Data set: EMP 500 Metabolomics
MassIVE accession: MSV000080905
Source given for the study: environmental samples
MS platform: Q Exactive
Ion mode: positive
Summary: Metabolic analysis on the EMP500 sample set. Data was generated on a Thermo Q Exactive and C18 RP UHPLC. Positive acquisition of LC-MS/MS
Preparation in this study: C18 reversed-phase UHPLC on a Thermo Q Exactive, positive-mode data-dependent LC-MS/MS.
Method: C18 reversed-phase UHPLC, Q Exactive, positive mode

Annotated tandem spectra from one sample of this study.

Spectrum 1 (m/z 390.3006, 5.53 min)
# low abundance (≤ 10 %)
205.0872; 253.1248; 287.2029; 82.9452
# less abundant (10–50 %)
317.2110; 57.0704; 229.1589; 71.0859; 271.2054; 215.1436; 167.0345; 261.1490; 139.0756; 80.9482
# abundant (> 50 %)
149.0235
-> The ion is C24H40NO3+. Estimated probability 0.99.
Peak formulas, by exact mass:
- 317.2110: C20H29O3+ loss of C4H11N
- 271.2054: C19H27O+
- 261.1490: C16H21O3+
- 229.1589: C16H21O+
- 215.1436: C15H19O+
- 205.0872: C12H13O3+
- 149.0235: C8H5O3+
- 139.0756: C8H11O2+
- 71.0859: C5H11+
- 57.0704: C4H9+

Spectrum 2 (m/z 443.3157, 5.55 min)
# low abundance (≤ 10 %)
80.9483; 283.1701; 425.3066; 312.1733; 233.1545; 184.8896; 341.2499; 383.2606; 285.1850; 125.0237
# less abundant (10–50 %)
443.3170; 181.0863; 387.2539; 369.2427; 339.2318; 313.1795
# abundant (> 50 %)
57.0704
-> The ion is C28H43O4+. Estimated probability 0.93.
Peak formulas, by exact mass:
- 443.3170: precursor
- 425.3066: C28H41O3+ loss of H2O
- 387.2539: C24H35O4+ loss of C4H8
- 383.2606: C25H35O3+ loss of C3H8O
- 369.2427: C24H33O3+ loss of C4H10O
- 341.2499: C23H33O2+
- 339.2318: C23H31O2+
- 313.1795: C20H25O3+
- 285.1850: C19H25O2+
- 283.1701: C19H23O2+
- 233.1545: C15H21O2+
- 181.0863: C10H13O3+
- 125.0237: C6H5O3+
- 57.0704: C4H9+

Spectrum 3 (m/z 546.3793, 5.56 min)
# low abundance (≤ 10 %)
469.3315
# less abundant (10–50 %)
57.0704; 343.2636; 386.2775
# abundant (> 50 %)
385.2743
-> Likely formula C32H48O6 ([M+NH4]+, ion C32H52NO6+). Likely class: Prenol lipids. Estimated probability 0.92.
Peak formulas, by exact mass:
- 469.3315: C30H45O4+ loss of C2H7NO2
- 385.2743: C25H37O3+
- 343.2636: C23H35O2+
- 57.0704: C4H9+

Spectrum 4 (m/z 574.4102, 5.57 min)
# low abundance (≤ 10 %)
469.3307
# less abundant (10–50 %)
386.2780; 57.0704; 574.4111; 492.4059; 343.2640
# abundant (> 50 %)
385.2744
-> Unassigned.

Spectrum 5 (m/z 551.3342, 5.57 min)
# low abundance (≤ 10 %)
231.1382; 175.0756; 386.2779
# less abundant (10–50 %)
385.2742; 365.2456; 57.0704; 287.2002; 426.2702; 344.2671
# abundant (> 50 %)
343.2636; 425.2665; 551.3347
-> Likely formula C32H48O6 ([M+Na]+, ion C32H48NaO6+). Estimated probability 0.96.
Peak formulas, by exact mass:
- 551.3347: precursor
- 425.2665: C25H38NaO4+
- 385.2742: C25H37O3+
- 365.2456: C23H34NaO2+
- 343.2636: C23H35O2+
- 231.1382: C15H19O2+
- 175.0756: C11H11O2+
- 57.0704: C4H9+

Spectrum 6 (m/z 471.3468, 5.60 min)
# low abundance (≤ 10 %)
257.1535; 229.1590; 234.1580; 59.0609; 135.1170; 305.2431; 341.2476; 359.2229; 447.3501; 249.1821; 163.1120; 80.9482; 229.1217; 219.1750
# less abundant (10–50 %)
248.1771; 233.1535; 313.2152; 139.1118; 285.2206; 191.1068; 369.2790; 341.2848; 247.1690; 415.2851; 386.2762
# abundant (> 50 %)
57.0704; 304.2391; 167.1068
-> The ion is C30H47O4+. Estimated probability 1.00.
Peak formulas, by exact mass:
- 415.2851: C26H39O4+ loss of C4H8
- 369.2790: C25H37O2+
- 359.2229: C22H31O4+
- 341.2848: C24H37O+
- 341.2476: C23H33O2+
- 313.2152: C21H29O2+
- 304.2391: C20H32O2+•
- 285.2206: C20H29O+
- 257.1535: C17H21O2+
- 248.1771: C16H24O2+•
- 247.1690: C16H23O2+
- 233.1535: C15H21O2+
- 229.1590: C16H21O+
- 229.1217: C15H17O2+
- 219.1750: C15H23O+
- 191.1068: C12H15O2+
- 167.1068: C10H15O2+
- 163.1120: C11H15O+
- 139.1118: C9H15O+
- 135.1170: C10H15+
- 57.0704: C4H9+

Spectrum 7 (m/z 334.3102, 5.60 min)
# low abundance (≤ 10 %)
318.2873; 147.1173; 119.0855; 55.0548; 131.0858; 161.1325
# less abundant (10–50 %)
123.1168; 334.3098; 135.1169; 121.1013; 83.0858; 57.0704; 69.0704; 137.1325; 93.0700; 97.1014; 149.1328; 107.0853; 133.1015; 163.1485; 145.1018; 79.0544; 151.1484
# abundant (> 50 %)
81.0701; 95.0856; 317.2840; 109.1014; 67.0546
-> The ion is C22H40NO+. Likely class: Fatty Acyls. Estimated probability 1.00.
Peak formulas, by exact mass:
- 334.3098: precursor
- 317.2840: C22H37O+ loss of NH3
- 163.1485: C12H19+
- 161.1325: C12H17+
- 151.1484: C11H19+
- 149.1328: C11H17+
- 147.1173: C11H15+
- 145.1018: C11H13+
- 137.1325: C10H17+
- 135.1169: C10H15+
- 133.1015: C10H13+
- 131.0858: C10H11+
- 123.1168: C9H15+
- 121.1013: C9H13+
- 119.0855: C9H11+
- 109.1014: C8H13+
- 107.0853: C8H11+
- 97.1014: C7H13+
- 95.0856: C7H11+
- 93.0700: C7H9+
- 83.0858: C6H11+
- 81.0701: C6H9+
- 79.0544: C6H7+
- 69.0704: C5H9+
- 67.0546: C5H7+
- 57.0704: C4H9+
- 55.0548: C4H7+

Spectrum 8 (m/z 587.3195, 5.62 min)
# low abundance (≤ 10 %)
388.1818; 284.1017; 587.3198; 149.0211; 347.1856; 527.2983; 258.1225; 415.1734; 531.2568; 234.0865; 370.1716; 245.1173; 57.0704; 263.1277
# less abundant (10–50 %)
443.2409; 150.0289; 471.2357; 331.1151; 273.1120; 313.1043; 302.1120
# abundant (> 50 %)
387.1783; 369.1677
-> Likely formula C31H48O9 ([M+Na]+, ion C31H48NaO9+). Estimated probability 0.97.
Peak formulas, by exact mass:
- 587.3198: precursor
- 531.2568: C27H40NaO9+ loss of C4H8
- 527.2983: C29H44NaO7+ loss of C2H4O2
- 471.2357: C25H36NaO7+
- 443.2409: C24H36NaO6+
- 415.1734: C21H28NaO7+
- 387.1783: C20H28NaO6+
- 369.1677: C20H26NaO5+
- 347.1856: C20H27O5+
- 331.1151: C16H20NaO6+
- 313.1043: C16H18NaO5+
- 302.1120: C15H19NaO5+•
- 273.1120: C16H17O4+
- 263.1277: C15H19O4+
- 245.1173: C15H17O3+
- 149.0211: C6H6NaO3+
- 57.0704: C4H9+

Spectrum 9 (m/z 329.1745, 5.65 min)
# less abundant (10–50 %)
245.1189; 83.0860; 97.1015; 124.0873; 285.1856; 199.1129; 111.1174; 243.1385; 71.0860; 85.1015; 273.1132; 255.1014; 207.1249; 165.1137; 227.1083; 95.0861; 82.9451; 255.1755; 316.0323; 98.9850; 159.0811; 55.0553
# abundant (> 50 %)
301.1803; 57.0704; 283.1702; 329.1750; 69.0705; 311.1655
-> The ion is C20H25O4+. Estimated probability 0.99.
Peak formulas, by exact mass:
- 329.1750: precursor
- 311.1655: C20H23O3+ loss of H2O
- 301.1803: C19H25O3+ loss of CO
- 285.1856: C19H25O2+ loss of CO2
- 283.1702: C19H23O2+ loss of CH2O2
- 273.1132: C16H17O4+ loss of C4H8
- 255.1755: C18H23O+ loss of C2H2O3
- 255.1014: C16H15O3+ loss of C4H10O
- 245.1189: C15H17O3+ loss of C5H8O
- 243.1385: C16H19O2+ loss of C4H6O2
- 199.1129: C14H15O+
- 159.0811: C11H11O+
- 111.1174: C8H15+
- 97.1015: C7H13+
- 95.0861: C7H11+
- 85.1015: C6H13+
- 83.0860: C6H11+
- 71.0860: C5H11+
- 69.0705: C5H9+
- 57.0704: C4H9+
- 55.0553: C4H7+

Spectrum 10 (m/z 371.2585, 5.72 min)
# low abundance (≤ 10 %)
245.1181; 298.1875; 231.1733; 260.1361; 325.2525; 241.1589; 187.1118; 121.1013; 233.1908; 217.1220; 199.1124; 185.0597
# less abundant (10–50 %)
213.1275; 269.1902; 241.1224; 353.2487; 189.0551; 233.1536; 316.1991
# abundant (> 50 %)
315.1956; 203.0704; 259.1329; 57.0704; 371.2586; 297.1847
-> The ion is C24H35O3+. Estimated probability 0.99.
Peak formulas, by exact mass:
- 371.2586: precursor
- 353.2487: C24H33O2+ loss of H2O
- 325.2525: C23H33O+ loss of CH2O2
- 315.1956: C20H27O3+ loss of C4H8
- 297.1847: C20H25O2+ loss of C4H10O
- 269.1902: C19H25O+
- 259.1329: C16H19O3+
- 245.1181: C15H17O3+
- 241.1589: C17H21O+
- 241.1224: C16H17O2+
- 233.1908: C16H25O+
- 233.1536: C15H21O2+
- 217.1220: C14H17O2+
- 213.1275: C15H17O+
- 203.0704: C12H11O3+
- 199.1124: C14H15O+
- 189.0551: C11H9O3+
- 187.1118: C13H15O+
- 185.0597: C12H9O2+
- 121.1013: C9H13+
- 57.0704: C4H9+

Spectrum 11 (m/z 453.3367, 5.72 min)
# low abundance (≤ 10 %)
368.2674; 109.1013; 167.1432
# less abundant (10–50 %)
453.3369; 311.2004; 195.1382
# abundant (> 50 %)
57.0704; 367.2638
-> The ion is C30H45O3+. Estimated probability 1.00.
Peak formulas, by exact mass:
- 453.3369: precursor
- 367.2638: C25H35O2+ loss of C5H10O
- 311.2004: C21H27O2+
- 195.1382: C12H19O2+
- 167.1432: C11H19O+
- 109.1013: C8H13+
- 57.0704: C4H9+

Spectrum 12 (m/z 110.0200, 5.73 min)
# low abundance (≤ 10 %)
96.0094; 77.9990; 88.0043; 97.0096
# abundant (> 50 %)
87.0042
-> No confident match or formula.

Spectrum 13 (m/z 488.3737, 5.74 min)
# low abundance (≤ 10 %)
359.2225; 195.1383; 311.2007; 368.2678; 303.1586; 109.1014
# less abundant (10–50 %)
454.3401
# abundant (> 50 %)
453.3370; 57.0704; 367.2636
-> Likely formula C30H46O4 ([M+NH4]+, ion C30H50NO4+). Estimated probability 0.92.
Peak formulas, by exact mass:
- 453.3370: C30H45O3+ loss of H2O + NH3
- 359.2225: C22H31O4+
- 303.1586: C18H23O4+
- 195.1383: C12H19O2+
- 109.1014: C8H13+
- 57.0704: C4H9+

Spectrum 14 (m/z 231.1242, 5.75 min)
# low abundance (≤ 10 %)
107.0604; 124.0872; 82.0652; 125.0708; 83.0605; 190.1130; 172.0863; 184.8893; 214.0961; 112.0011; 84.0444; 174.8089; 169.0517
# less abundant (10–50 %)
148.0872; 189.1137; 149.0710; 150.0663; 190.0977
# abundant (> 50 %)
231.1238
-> The ion is C12H15N4O+. Estimated probability 0.97.
Peak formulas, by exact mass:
- 231.1238: precursor
- 190.0977: C10H12N3O+ loss of C2H3N
- 189.1137: C10H13N4+ loss of C2H2O
- 172.0863: C10H10N3+ loss of C2H5NO
- 169.0517: C9H5N4+ loss of C3H10O
- 150.0663: C7H8N3O+ loss of C5H7N
- 149.0710: C8H9N2O+ loss of C4H6N2
- 148.0872: C8H10N3+ loss of C4H5NO
- 125.0708: C6H9N2O+
- 124.0872: C6H10N3+
- 107.0604: C6H7N2+
- 84.0444: C4H6NO+
- 83.0605: C4H7N2+
- 82.0652: C5H8N+

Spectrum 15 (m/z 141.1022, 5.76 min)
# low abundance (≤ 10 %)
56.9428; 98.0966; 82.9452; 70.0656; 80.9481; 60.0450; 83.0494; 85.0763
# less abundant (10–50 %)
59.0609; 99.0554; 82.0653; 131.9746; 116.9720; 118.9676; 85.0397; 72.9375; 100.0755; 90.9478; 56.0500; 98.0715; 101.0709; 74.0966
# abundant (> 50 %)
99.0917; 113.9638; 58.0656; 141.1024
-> Likely formula C7H12N2O ([M+H]+, ion C7H13N2O+). Estimated probability 0.93.
Peak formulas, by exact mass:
- 141.1024: precursor
- 101.0709: C4H9N2O+ loss of C3H4
- 100.0755: C5H10NO+ loss of C2H3N
- 99.0917: C5H11N2+ loss of C2H2O
- 99.0554: C4H7N2O+ loss of C3H6
- 98.0966: C6H12N+ loss of HNCO
- 85.0763: C4H9N2+ loss of C3H4O
- 85.0397: C3H5N2O+ loss of C4H8
- 83.0494: C5H7O+ loss of C2H6N2
- 82.0653: C5H8N+ loss of C2H5NO
- 74.0966: C4H12N+ loss of C3HNO
- 70.0656: C4H8N+ loss of C3H5NO
- 60.0450: C2H6NO+ loss of C5H7N
- 59.0609: C2H7N2+ loss of C5H6O
- 58.0656: C3H8N+ loss of C4H5NO
- 56.0500: C3H6N+ loss of C4H7NO

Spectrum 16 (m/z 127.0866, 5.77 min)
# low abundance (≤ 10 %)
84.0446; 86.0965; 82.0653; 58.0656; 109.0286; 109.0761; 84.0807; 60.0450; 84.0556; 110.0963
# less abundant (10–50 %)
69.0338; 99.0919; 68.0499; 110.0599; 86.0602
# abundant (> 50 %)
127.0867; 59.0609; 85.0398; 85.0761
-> The ion is C6H11N2O+. Estimated probability 1.00.
Peak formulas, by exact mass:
- 127.0867: precursor
- 110.0599: C6H8NO+ loss of NH3
- 109.0761: C6H9N2+ loss of H2O
- 99.0919: C5H11N2+ loss of CO
- 86.0602: C4H8NO+ loss of C2H3N
- 85.0761: C4H9N2+ loss of C2H2O
- 85.0398: C3H5N2O+ loss of C3H6
- 84.0807: C5H10N+ loss of HNCO
- 84.0446: C4H6NO+ loss of C2H5N
- 82.0653: C5H8N+ loss of CH3NO
- 69.0338: C4H5O+ loss of C2H6N2
- 68.0499: C4H6N+ loss of C2H5NO
- 60.0450: C2H6NO+ loss of C4H5N
- 59.0609: C2H7N2+ loss of C4H4O
- 58.0656: C3H8N+ loss of C3H3NO

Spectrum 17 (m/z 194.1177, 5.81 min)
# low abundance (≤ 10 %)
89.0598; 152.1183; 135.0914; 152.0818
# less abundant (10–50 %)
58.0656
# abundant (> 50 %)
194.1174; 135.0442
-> The ion is C11H16NO2+. Estimated probability 1.00.
Possible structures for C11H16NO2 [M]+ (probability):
- (4-carboxyphenyl)methyl-trimethylazanium, C[N+](C)(C)Cc1ccc(C(=O)O)cc1: 0.41
- something else: 0.59
Peak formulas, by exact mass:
- 194.1174: precursor
- 135.0442: C8H7O2+ loss of C3H9N
- 58.0656: C3H8N+

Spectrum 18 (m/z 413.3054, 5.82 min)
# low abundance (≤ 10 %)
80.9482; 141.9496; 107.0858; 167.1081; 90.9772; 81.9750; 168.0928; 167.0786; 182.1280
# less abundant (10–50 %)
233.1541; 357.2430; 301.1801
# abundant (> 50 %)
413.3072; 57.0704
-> The ion is C27H41O3+. Estimated probability 0.98.
Peak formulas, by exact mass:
- 413.3072: precursor
- 357.2430: C23H33O3+ loss of C4H8
- 301.1801: C19H25O3+
- 233.1541: C15H21O2+
- 168.0928: C13H12+•
- 107.0858: C8H11+
- 57.0704: C4H9+

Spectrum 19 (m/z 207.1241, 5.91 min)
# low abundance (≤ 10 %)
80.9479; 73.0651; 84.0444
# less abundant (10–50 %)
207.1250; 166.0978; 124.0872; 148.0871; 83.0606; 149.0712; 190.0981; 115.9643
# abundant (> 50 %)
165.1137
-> The ion is C10H15N4O+. Estimated probability 1.00.
Peak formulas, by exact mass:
- 207.1250: precursor
- 190.0981: C10H12N3O+ loss of NH3
- 166.0978: C8H12N3O+ loss of C2H3N
- 165.1137: C8H13N4+ loss of C2H2O
- 149.0712: C8H9N2O+ loss of C2H6N2
- 148.0871: C8H10N3+ loss of C2H5NO
- 124.0872: C6H10N3+ loss of C4H5NO
- 84.0444: C4H6NO+
- 83.0606: C4H7N2+
- 73.0651: C4H9O+

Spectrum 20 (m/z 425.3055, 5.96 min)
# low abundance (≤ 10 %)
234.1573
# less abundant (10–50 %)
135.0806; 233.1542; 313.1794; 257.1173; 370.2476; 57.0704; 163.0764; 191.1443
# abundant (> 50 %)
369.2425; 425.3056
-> The ion is C28H41O3+. Estimated probability 0.99.
Peak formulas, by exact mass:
- 425.3056: precursor
- 369.2425: C24H33O3+ loss of C4H8
- 313.1794: C20H25O3+
- 257.1173: C16H17O3+
- 233.1542: C15H21O2+
- 191.1443: C13H19O+
- 163.0764: C10H11O2+
- 135.0806: C9H11O+
- 57.0704: C4H9+

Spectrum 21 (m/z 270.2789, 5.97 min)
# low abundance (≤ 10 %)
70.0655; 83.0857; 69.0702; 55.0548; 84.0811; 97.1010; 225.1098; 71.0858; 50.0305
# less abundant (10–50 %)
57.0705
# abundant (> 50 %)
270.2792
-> The ion is C17H36NO+. Estimated probability 1.00.
Peak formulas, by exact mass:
- 270.2792: precursor
- 97.1010: C7H13+
- 84.0811: C5H10N+
- 83.0857: C6H11+
- 71.0858: C5H11+
- 70.0655: C4H8N+
- 69.0702: C5H9+
- 57.0705: C4H9+
- 55.0548: C4H7+

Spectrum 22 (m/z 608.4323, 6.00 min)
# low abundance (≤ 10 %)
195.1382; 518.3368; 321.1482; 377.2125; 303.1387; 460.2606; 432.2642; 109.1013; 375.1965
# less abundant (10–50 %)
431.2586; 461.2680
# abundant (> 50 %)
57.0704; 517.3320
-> Unassigned.
